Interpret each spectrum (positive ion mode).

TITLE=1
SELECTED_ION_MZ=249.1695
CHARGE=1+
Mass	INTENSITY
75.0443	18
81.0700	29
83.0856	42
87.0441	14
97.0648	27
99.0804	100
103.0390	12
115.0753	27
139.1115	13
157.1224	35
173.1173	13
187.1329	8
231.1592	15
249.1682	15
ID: C12H25O5+; most likely C12H24O5 as [M+H]+. No structure assigned. Confidence 0.95. Observed at 2.5 min.
Chance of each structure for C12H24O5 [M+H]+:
C=CCOCC(CC)(CO)COCC(C)(O)O 0.09
C=CCOCC(CC)(CO)COCC(O)CO (in silico) 0.08
none of these 0.83
Fragment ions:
249.1682 precursor
231.1592 C12H23O4+ loss of H2O
187.1329 C10H19O3+ loss of C2H6O2
173.1173 C9H17O3+ loss of C3H8O2
157.1224 C9H17O2+ loss of C3H8O3
139.1115 C9H15O+
115.0753 C6H11O2+
103.0390 C4H7O3+
99.0804 C6H11O+
97.0648 C6H9O+
87.0441 C4H7O2+
83.0856 C6H11+
81.0700 C6H9+
75.0443 C3H7O2+

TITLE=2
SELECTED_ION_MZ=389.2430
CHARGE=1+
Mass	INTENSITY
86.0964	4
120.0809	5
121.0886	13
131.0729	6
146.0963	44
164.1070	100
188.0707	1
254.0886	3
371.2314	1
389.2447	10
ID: Ion formula probably C22H33N2O4+. Confidence 0.87. Observed at 2.5 min.
Fragment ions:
389.2447 precursor
164.1070 C10H14NO+
146.0963 C10H12N+
121.0886 C8H11N+•
120.0809 C8H10N+
86.0964 C5H12N+

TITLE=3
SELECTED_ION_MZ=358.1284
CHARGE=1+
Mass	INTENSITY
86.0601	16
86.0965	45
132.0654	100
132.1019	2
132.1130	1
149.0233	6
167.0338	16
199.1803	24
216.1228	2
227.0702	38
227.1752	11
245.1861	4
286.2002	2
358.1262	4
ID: Level 4: C19H20NO6+. Observed at 2.5 min.
Fragment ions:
358.1262 precursor
227.0702 C14H11O3+
167.0338 C8H7O4+
149.0233 C8H5O3+
132.0654 C5H10NO3+
86.0965 C5H12N+
86.0601 C4H8NO+

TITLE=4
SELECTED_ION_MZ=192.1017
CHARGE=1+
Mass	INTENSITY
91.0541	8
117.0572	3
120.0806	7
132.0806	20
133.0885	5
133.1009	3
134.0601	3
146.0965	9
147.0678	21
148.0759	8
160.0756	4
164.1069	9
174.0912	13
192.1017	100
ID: Composition C11H14NO2+; not identified further. Confidence 0.98. Observed at 2.5 min.
Fragment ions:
192.1017 precursor
174.0912 C11H12NO+ loss of H2O
164.1069 C10H14NO+ loss of CO
160.0756 C10H10NO+ loss of CH4O
148.0759 C9H10NO+ loss of C2H4O
147.0678 C9H9NO+•
146.0965 C10H12N+ loss of CH2O2
134.0601 C8H8NO+ loss of C3H6O
133.1009 C10H13+ loss of CHNO2
132.0806 C9H10N+ loss of C2H4O2
120.0806 C8H10N+ loss of C3H4O2
117.0572 C8H7N+•
91.0541 C7H7+

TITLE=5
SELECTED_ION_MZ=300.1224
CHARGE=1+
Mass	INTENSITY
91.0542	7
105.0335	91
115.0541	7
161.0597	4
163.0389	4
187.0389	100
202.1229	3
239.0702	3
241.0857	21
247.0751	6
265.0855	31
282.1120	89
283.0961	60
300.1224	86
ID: Composition C17H18NO4+; not identified further. Likely class: Benzene and substituted derivatives. Confidence 1.00. Observed at 2.5 min.
Fragment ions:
300.1224 precursor
283.0961 C17H15O4+ loss of NH3
282.1120 C17H16NO3+ loss of H2O
265.0855 C17H13O3+ loss of H2O + NH3
247.0751 C17H11O2+ loss of 2 H2O + NH3
241.0857 C15H13O3+ loss of C2H5NO
187.0389 C11H7O3+
161.0597 C10H9O2+
115.0541 C9H7+
105.0335 C7H5O+
91.0542 C7H7+

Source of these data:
Organism: Homo sapiens
Acquired on: Q Exactive
Sample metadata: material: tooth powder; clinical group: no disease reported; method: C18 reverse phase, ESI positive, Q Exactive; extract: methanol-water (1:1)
Title: phase2 1000 teeth
Repository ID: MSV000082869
